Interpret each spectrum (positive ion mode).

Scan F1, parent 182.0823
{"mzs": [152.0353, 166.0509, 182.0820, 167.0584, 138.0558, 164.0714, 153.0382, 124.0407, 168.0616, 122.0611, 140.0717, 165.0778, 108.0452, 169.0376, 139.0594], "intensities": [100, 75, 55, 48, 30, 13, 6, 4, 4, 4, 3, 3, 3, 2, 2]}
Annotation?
C9H12NO3+; most likely C9H11NO3 as [M+H]+. No structure assigned. RT 1.7 min.
Peak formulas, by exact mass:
- 124.0407 = C6H6NO2+
- 138.0558 = C7H8NO2+
- 152.0353 = C7H6NO3+
- 164.0714 = C9H10NO2+
- 166.0509 = C8H8NO3+
- 167.0584 = C8H9NO3+•
- 182.0820 = C9H12NO3+ precursor
Chance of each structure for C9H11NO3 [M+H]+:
- methyl 5-(1-hydroxyethyl)pyridine-3-carboxylate, COC(=O)c1cncc(C(C)O)c1: 21%
- other: 79%

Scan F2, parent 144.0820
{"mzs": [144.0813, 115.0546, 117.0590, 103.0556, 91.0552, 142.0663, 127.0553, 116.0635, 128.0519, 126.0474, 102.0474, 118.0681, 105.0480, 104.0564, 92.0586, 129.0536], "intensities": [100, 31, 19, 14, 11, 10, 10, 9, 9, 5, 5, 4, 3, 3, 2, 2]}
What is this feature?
Composition C10H10N+; not identified further. RT 1.6 min.
Peak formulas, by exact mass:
- 91.0552 = C7H7+
- 102.0474 = C8H6+•
- 103.0556 = C8H7+
- 115.0546 = C9H7+
- 116.0635 = C9H8+•
- 117.0590 = C8H7N+•
- 126.0474 = C10H6+•
- 127.0553 = C10H7+
- 144.0813 = C10H10N+ precursor

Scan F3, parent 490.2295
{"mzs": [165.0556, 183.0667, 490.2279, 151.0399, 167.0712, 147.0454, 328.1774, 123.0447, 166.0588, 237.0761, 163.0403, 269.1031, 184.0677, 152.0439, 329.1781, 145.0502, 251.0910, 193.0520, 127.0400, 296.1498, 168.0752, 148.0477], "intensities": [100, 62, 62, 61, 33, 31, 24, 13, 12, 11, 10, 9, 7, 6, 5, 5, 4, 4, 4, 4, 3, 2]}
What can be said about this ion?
Not annotated. RT 2.8 min.

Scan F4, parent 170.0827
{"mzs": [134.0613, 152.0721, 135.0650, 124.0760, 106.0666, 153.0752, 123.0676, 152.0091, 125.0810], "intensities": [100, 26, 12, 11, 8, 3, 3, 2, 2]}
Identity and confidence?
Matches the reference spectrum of pyridoxine. Formula C8H11NO3, ion [M+H]+, structure Cc1ncc(CO)c(CO)c1O. No standard was run, so an isomer is possible. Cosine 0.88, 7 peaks. RT 0.3 min.
Peak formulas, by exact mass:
- 106.0666 = C7H8N+
- 124.0760 = C7H10NO+
- 134.0613 = C8H8NO+
- 152.0721 = C8H10NO2+

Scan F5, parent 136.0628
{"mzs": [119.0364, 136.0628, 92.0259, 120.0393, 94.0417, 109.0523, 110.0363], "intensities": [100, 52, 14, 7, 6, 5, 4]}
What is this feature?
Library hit: Adenine; C5H5N5; [M+H]+; Nc1ncnc2[nH]cnc12. Stereochemistry is not determined. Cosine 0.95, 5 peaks. RT 0.3 min.
Peak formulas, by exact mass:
- 92.0259 = C4H2N3+
- 109.0523 = C4H5N4+
- 119.0364 = C5H3N4+
- 136.0628 = C5H6N5+ precursor

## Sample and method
Source given for the study: food metagenome
Mass spectrometer: maXis
Material: food and beverage
Method: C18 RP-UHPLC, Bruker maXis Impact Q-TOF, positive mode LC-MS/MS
Extract: ethanol
Study: Global Foodomics dataset 3500
Tags: food
Accession: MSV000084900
